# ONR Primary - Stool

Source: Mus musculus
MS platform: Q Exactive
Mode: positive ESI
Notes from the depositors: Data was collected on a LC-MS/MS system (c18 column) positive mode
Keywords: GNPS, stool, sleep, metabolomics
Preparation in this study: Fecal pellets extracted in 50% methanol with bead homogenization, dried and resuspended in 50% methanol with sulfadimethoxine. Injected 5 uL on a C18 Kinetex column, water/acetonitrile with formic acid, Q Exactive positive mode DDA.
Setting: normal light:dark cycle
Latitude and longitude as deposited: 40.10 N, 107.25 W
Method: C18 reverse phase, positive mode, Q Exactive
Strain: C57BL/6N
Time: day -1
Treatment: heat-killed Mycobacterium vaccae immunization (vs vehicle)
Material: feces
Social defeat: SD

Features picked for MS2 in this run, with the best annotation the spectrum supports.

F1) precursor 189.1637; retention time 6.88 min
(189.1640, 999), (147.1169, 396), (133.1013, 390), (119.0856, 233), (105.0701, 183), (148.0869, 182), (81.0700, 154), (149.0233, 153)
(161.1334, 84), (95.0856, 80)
Ion formula C14H21+; adduct and structure open. Possibly formed in the source.
Peak assignments: 81.0700 = C6H9+ (loss of C8H12); 95.0856 = C7H11+ (loss of C7H10); 105.0701 = C8H9+ (loss of C6H12); 119.0856 = C9H11+ (loss of C5H10); 133.1013 = C10H13+ (loss of C4H8); 147.1169 = C11H15+ (loss of C3H6); 161.1334 = C12H17+ (loss of C2H4); 189.1640 = precursor

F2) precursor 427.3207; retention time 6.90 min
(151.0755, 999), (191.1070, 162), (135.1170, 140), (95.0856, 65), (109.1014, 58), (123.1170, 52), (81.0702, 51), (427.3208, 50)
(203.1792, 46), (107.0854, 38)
Ion formula C28H43O3+; adduct and structure open. Class: Prenol lipids.
Peak assignments: 81.0702 = C6H9+; 95.0856 = C7H11+; 109.1014 = C8H13+; 123.1170 = C9H15+; 135.1170 = C10H15+; 151.0755 = C9H11O2+; 191.1070 = C12H15O2+; 203.1792 = C15H23+; 427.3208 = precursor

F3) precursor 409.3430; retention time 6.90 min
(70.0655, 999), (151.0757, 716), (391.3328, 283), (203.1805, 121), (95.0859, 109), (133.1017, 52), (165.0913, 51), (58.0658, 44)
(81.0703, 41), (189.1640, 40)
Level 4: C24H44N2O3 | [M+H]+.
Peak assignments: 58.0658 = C3H8N+; 70.0655 = C4H8N+; 81.0703 = C6H9+; 95.0859 = C7H11+; 133.1017 = C10H13+; 151.0757 = C9H11O2+; 165.0913 = C10H13O2+; 189.1640 = C14H21+; 203.1805 = C15H23+; 391.3328 = C24H43N2O2+ (loss of H2O)

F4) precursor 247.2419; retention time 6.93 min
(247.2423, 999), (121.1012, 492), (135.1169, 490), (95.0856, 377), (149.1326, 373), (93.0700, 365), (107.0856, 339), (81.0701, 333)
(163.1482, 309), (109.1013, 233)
Ion formula C18H31+; adduct and structure open.
Peak assignments: 81.0701 = C6H9+ (loss of C12H22); 93.0700 = C7H9+ (loss of C11H22); 95.0856 = C7H11+ (loss of C11H20); 107.0856 = C8H11+ (loss of C10H20); 109.1013 = C8H13+ (loss of C10H18); 121.1012 = C9H13+ (loss of C9H18); 135.1169 = C10H15+ (loss of C8H16); 149.1326 = C11H17+ (loss of C7H14); 163.1482 = C12H19+ (loss of C6H12); 247.2423 = precursor

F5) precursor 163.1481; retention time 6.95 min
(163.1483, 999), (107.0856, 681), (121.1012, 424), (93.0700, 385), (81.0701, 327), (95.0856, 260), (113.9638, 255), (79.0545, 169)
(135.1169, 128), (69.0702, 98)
Ion formula C12H19+; adduct and structure open. Possibly formed in the source.
Peak assignments: 69.0702 = C5H9+ (loss of C7H10); 79.0545 = C6H7+ (loss of C6H12); 81.0701 = C6H9+ (loss of C6H10); 93.0700 = C7H9+ (loss of C5H10); 95.0856 = C7H11+ (loss of C5H8); 107.0856 = C8H11+ (loss of C4H8); 121.1012 = C9H13+ (loss of C3H6); 135.1169 = C10H15+ (loss of C2H4); 163.1483 = precursor

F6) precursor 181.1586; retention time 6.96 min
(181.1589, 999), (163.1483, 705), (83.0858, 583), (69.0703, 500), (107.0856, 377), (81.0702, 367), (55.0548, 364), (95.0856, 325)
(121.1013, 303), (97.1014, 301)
Ion formula C12H21O+; adduct and structure open.
Peak assignments: 55.0548 = C4H7+ (loss of C8H14O); 69.0703 = C5H9+ (loss of C7H12O); 81.0702 = C6H9+ (loss of C6H12O); 83.0858 = C6H11+ (loss of C6H10O); 95.0856 = C7H11+ (loss of C5H10O); 97.1014 = C7H13+ (loss of C5H8O); 107.0856 = C8H11+ (loss of C4H10O); 121.1013 = C9H13+ (loss of C3H8O); 163.1483 = C12H19+ (loss of H2O); 181.1589 = precursor

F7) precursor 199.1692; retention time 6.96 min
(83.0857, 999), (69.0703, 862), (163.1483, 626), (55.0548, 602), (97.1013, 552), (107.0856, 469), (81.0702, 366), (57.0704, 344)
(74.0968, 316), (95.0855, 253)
Ion formula C12H23O2+; adduct and structure open.
Possible structures (probability): 5-Dodecanolide, CCCCCCCC1CCCC(=O)O1 as [M+H]+: 0.30; 3-hydroxylauric acid, CCCCCCCCCC(O)CC(=O)O as [M+H-H2O]+: 0.03; something else: 0.67
Peak assignments: 55.0548 = C4H7+ (loss of C8H16O2); 57.0704 = C4H9+ (loss of C8H14O2); 69.0703 = C5H9+ (loss of C7H14O2); 81.0702 = C6H9+ (loss of C6H14O2); 83.0857 = C6H11+ (loss of C6H12O2); 95.0855 = C7H11+ (loss of C5H12O2); 97.1013 = C7H13+ (loss of C5H10O2); 107.0856 = C8H11+ (loss of C4H12O2); 163.1483 = C12H19+ (loss of 2 H2O)

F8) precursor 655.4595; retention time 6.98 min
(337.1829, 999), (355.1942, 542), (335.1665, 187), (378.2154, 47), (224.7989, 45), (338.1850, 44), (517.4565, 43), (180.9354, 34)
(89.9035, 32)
Not annotated.

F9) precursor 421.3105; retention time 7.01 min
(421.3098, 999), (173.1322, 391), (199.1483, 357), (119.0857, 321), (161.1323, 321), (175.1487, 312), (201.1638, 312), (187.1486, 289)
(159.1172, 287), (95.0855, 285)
Ion formula C29H41O2+; adduct and structure open.
Peak assignments: 95.0855 = C7H11+; 119.0857 = C9H11+; 159.1172 = C12H15+; 161.1323 = C12H17+; 173.1322 = C13H17+; 175.1487 = C13H19+; 187.1486 = C14H19+; 199.1483 = C15H19+; 201.1638 = C15H21+; 421.3098 = precursor

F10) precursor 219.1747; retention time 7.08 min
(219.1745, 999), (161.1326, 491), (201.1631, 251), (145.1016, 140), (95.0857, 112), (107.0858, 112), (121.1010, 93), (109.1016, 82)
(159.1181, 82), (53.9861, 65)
Ion formula C15H23O+; adduct and structure open.
Peak assignments: 95.0857 = C7H11+ (loss of C8H12O); 107.0858 = C8H11+ (loss of C7H12O); 109.1016 = C8H13+ (loss of C7H10O); 121.1010 = C9H13+ (loss of C6H10O); 145.1016 = C11H13+ (loss of C4H10O); 161.1326 = C12H17+ (loss of C3H6O); 201.1631 = C15H21+ (loss of H2O); 219.1745 = precursor

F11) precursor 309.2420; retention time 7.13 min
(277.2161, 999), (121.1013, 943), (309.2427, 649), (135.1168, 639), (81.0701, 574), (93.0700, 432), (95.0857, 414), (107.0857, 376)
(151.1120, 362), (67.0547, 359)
Ion formula C19H33O3+; adduct and structure open. Class: Fatty Acyls.
Peak assignments: 67.0547 = C5H7+; 81.0701 = C6H9+; 93.0700 = C7H9+; 95.0857 = C7H11+; 107.0857 = C8H11+; 121.1013 = C9H13+ (loss of C10H20O3); 135.1168 = C10H15+ (loss of C9H18O3); 151.1120 = C10H15O+ (loss of C9H18O2); 277.2161 = C18H29O2+ (loss of CH4O); 309.2427 = precursor

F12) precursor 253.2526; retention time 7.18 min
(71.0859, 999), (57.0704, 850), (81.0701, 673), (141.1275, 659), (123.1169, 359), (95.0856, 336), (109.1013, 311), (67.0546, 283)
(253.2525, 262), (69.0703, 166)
Ion formula C17H33O+; adduct and structure open. Class: Fatty Acyls.
Peak assignments: 57.0704 = C4H9+ (loss of C13H24O); 67.0546 = C5H7+ (loss of C12H26O); 69.0703 = C5H9+ (loss of C12H24O); 71.0859 = C5H11+ (loss of C12H22O); 81.0701 = C6H9+ (loss of C11H24O); 95.0856 = C7H11+ (loss of C10H22O); 109.1013 = C8H13+ (loss of C9H20O); 123.1169 = C9H15+ (loss of C8H18O); 141.1275 = C9H17O+ (loss of C8H16); 253.2525 = precursor

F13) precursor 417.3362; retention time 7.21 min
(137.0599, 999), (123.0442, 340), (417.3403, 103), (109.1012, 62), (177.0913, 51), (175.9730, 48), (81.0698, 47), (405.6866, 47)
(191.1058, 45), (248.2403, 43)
Ion formula C27H45O3+; adduct and structure open.
Peak assignments: 81.0698 = C6H9+; 109.1012 = C8H13+; 123.0442 = C7H7O2+; 137.0599 = C8H9O2+; 177.0913 = C11H13O2+; 417.3403 = precursor

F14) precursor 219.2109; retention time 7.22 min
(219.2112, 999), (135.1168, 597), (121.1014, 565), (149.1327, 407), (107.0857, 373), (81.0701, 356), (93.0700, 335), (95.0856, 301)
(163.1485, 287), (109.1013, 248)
Ion formula C16H27+; adduct and structure open.
Peak assignments: 81.0701 = C6H9+ (loss of C10H18); 93.0700 = C7H9+ (loss of C9H18); 95.0856 = C7H11+ (loss of C9H16); 107.0857 = C8H11+ (loss of C8H16); 109.1013 = C8H13+ (loss of C8H14); 121.1014 = C9H13+ (loss of C7H14); 135.1168 = C10H15+ (loss of C6H12); 149.1327 = C11H17+ (loss of C5H10); 163.1485 = C12H19+ (loss of C4H8); 219.2112 = precursor

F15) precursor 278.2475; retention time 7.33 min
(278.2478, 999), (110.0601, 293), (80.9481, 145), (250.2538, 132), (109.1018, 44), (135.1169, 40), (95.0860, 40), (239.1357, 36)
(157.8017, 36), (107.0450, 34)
Ion formula C18H32NO+; adduct and structure open.
Possible structures for C18H31NO [M+H]+ (probability): 5-tridecyl-1H-pyrrole-2-carbaldehyde, CCCCCCCCCCCCCc1ccc(C=O)[nH]1: 0.22; something else: 0.78
Peak assignments: 95.0860 = C7H11+ (loss of C11H21NO); 109.1018 = C8H13+ (loss of C10H19NO); 110.0601 = C6H8NO+ (loss of C12H24); 135.1169 = C10H15+ (loss of C8H17NO); 250.2538 = C17H32N+ (loss of CO); 278.2478 = precursor

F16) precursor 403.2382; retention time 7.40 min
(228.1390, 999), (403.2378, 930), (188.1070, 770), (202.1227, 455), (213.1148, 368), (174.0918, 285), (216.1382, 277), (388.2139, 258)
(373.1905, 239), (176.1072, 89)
Ion formula probably C26H31N2O2+.
Peak assignments: 174.0918 = C11H12NO+; 176.1072 = C11H14NO+; 188.1070 = C12H14NO+; 202.1227 = C13H16NO+; 213.1148 = C14H15NO+•; 216.1382 = C14H18NO+ (loss of C12H13NO); 228.1390 = C15H18NO+ (loss of C11H13NO); 373.1905 = C24H25N2O2+ (loss of C2H6); 388.2139 = C25H28N2O2+•; 403.2378 = precursor

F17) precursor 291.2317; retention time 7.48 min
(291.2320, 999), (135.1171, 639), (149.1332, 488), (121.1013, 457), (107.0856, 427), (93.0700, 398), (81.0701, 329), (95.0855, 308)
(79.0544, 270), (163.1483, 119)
Ion formula C19H31O2+; adduct and structure open. Class: Fatty Acyls.
Peak assignments: 79.0544 = C6H7+; 81.0701 = C6H9+; 93.0700 = C7H9+ (loss of C12H22O2); 95.0855 = C7H11+ (loss of C12H20O2); 107.0856 = C8H11+ (loss of C11H20O2); 121.1013 = C9H13+ (loss of C10H18O2); 135.1171 = C10H15+ (loss of C9H16O2); 149.1332 = C11H17+ (loss of C8H14O2); 163.1483 = C12H19+ (loss of C7H12O2); 291.2320 = precursor

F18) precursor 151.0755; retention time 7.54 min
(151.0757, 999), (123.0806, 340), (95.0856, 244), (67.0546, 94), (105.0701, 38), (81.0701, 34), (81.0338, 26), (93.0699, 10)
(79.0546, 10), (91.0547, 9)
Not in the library, but it fragments like 4-Methylcatechol (Cc1ccc(O)c(O)c1) offset by +26.0157 = +C2H2. Likely C9H10O2, observed as [M+H]+. Most simply C2H2 more (two carbons and a double bond), position undetermined.
Peak assignments: 67.0546 = C5H7+ (loss of C4H4O2); 79.0546 = C6H7+ (loss of C3H4O2); 81.0338 = C5H5O+ (loss of C4H6O); 81.0701 = C6H9+ (loss of C3H2O2); 93.0699 = C7H9+ (loss of C2H2O2); 95.0856 = C7H11+ (loss of C2O2); 105.0701 = C8H9+ (loss of CH2O2); 123.0806 = C8H11O+ (loss of CO); 151.0757 = precursor

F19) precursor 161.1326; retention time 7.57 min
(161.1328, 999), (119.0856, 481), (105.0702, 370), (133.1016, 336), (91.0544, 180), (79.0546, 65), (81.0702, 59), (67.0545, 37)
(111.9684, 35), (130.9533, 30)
Ion formula C12H17+; adduct and structure open.
Peak assignments: 67.0545 = C5H7+ (loss of C7H10); 79.0546 = C6H7+ (loss of C6H10); 81.0702 = C6H9+ (loss of C6H8); 91.0544 = C7H7+ (loss of C5H10); 105.0702 = C8H9+ (loss of C4H8); 119.0856 = C9H11+ (loss of C3H6); 133.1016 = C10H13+ (loss of C2H4); 161.1328 = precursor

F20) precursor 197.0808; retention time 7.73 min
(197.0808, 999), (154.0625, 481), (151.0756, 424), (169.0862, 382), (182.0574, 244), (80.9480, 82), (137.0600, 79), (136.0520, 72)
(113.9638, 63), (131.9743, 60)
C10H13O4+; most likely C10H12O4 as [M+H]+. No structure assigned.
Possible structures for C10H12O4 [M+H]+ (probability): 4,5-dimethoxy-3,6-dimethylcyclohexa-3,5-diene-1,2-dione, COC1=C(C)C(=O)C(=O)C(C)=C1OC: 0.06; Aurantiogliocladin, COC1=C(OC)C(=O)C(C)=C(C)C1=O: 0.06; something else: 0.88
Peak assignments: 136.0520 = C8H8O2+•; 137.0600 = C8H9O2+ (loss of C2H4O2); 151.0756 = C9H11O2+ (loss of CH2O2); 154.0625 = C8H10O3+•; 169.0862 = C9H13O3+ (loss of CO); 182.0574 = C9H10O4+•; 197.0808 = precursor

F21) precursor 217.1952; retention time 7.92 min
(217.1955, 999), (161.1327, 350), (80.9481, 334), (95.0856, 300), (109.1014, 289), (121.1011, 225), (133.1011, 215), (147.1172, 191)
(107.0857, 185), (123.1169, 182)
Ion formula C16H25+; adduct and structure open.
Peak assignments: 95.0856 = C7H11+ (loss of C9H14); 107.0857 = C8H11+ (loss of C8H14); 109.1014 = C8H13+ (loss of C8H12); 121.1011 = C9H13+ (loss of C7H12); 123.1169 = C9H15+ (loss of C7H10); 133.1011 = C10H13+ (loss of C6H12); 147.1172 = C11H15+ (loss of C5H10); 161.1327 = C12H17+ (loss of C4H8); 217.1955 = precursor

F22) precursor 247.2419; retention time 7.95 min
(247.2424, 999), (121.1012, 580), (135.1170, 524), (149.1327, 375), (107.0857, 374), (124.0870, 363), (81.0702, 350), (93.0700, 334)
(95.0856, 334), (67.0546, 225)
Ion formula C18H31+; adduct and structure open.
Peak assignments: 67.0546 = C5H7+ (loss of C13H24); 81.0702 = C6H9+ (loss of C12H22); 93.0700 = C7H9+ (loss of C11H22); 95.0856 = C7H11+ (loss of C11H20); 107.0857 = C8H11+ (loss of C10H20); 121.1012 = C9H13+ (loss of C9H18); 135.1170 = C10H15+ (loss of C8H16); 149.1327 = C11H17+ (loss of C7H14); 247.2424 = precursor

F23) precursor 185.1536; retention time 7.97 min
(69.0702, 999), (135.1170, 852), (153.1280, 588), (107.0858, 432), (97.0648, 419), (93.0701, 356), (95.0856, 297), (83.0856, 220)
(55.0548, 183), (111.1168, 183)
Ion formula C11H21O2+; adduct and structure open.
Peak assignments: 55.0548 = C4H7+ (loss of C7H14O2); 69.0702 = C5H9+ (loss of C6H12O2); 83.0856 = C6H11+ (loss of C5H10O2); 93.0701 = C7H9+ (loss of C4H12O2); 95.0856 = C7H11+ (loss of C4H10O2); 97.0648 = C6H9O+ (loss of C5H12O); 107.0858 = C8H11+ (loss of C3H10O2); 111.1168 = C8H15+ (loss of C3H6O2); 135.1170 = C10H15+ (loss of CH6O2); 153.1280 = C10H17O+ (loss of CH4O)

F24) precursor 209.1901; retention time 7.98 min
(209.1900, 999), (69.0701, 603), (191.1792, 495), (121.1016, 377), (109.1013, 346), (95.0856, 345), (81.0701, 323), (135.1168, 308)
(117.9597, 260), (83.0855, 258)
Ion formula C14H25O+; adduct and structure open. Class: Fatty Acyls.
Peak assignments: 69.0701 = C5H9+ (loss of C9H16O); 81.0701 = C6H9+ (loss of C8H16O); 83.0855 = C6H11+ (loss of C8H14O); 95.0856 = C7H11+ (loss of C7H14O); 109.1013 = C8H13+ (loss of C6H12O); 121.1016 = C9H13+ (loss of C5H12O); 135.1168 = C10H15+ (loss of C4H10O); 191.1792 = C14H23+ (loss of H2O); 209.1900 = precursor

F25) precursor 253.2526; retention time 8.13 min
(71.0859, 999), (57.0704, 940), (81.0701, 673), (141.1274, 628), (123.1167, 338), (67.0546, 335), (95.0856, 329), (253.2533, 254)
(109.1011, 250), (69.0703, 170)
Ion formula C17H33O+; adduct and structure open. Class: Fatty Acyls.
Peak assignments: 57.0704 = C4H9+ (loss of C13H24O); 67.0546 = C5H7+ (loss of C12H26O); 69.0703 = C5H9+ (loss of C12H24O); 71.0859 = C5H11+ (loss of C12H22O); 81.0701 = C6H9+ (loss of C11H24O); 95.0856 = C7H11+ (loss of C10H22O); 109.1011 = C8H13+ (loss of C9H20O); 123.1167 = C9H15+ (loss of C8H18O); 141.1274 = C9H17O+ (loss of C8H16); 253.2533 = precursor

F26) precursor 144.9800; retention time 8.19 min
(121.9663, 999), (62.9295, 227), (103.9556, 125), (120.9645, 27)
Not annotated.

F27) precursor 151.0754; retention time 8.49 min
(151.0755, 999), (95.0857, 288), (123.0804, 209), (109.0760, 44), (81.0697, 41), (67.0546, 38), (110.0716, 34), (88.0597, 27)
Ion formula C9H11O2+; adduct and structure open.
Possible structures for C9H10O2 [M+H]+ (probability): 2-Ethyl-4-(2-furanyl)-2-propenal, CCC(C=O)=Cc1ccco1: 0.12; 2-methyl-3-(3-methylfuran-2-yl)prop-2-enal, CC(C=O)=Cc1occc1C: 0.06; something else: 0.82
Peak assignments: 67.0546 = C5H7+ (loss of C4H4O2); 81.0697 = C6H9+ (loss of C3H2O2); 95.0857 = C7H11+ (loss of C2O2); 123.0804 = C8H11O+ (loss of CO); 151.0755 = precursor

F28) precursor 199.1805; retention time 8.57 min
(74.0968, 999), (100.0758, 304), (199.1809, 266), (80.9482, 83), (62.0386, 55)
C11H23N2O+; most likely C11H22N2O as [M+H]+. No structure assigned. Class: Organic carbonic acids and derivatives.
Possible structures for C11H22N2O [M+H]+ (probability): 3-cyclohexyl-1,1-diethylurea, CCN(CC)C(=O)NC1CCCCC1: 0.27; something else: 0.73
Peak assignments: 74.0968 = C4H12N+ (loss of C7H11NO); 100.0758 = C5H10NO+ (loss of C6H13N); 199.1809 = precursor

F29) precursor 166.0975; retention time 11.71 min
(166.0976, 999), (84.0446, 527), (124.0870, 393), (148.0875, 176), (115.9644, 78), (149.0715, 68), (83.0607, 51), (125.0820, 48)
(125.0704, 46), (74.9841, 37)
Ion formula C8H12N3O+; adduct and structure open.
Peak assignments: 83.0607 = C4H7N2+ (loss of C4H5NO); 84.0446 = C4H6NO+ (loss of C4H6N2); 124.0870 = C6H10N3+ (loss of C2H2O); 125.0704 = C6H9N2O+ (loss of C2H3N); 148.0875 = C8H10N3+ (loss of H2O); 149.0715 = C8H9N2O+ (loss of NH3); 166.0976 = precursor

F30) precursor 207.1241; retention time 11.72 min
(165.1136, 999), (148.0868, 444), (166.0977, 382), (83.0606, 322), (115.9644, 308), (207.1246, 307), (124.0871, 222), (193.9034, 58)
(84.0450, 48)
Ion formula C10H15N4O+; adduct and structure open.
Peak assignments: 83.0606 = C4H7N2+ (loss of C6H8N2O); 84.0450 = C4H6NO+ (loss of C6H9N3); 124.0871 = C6H10N3+ (loss of C4H5NO); 148.0868 = C8H10N3+ (loss of C2H5NO); 165.1136 = C8H13N4+ (loss of C2H2O); 166.0977 = C8H12N3O+ (loss of C2H3N); 207.1246 = precursor
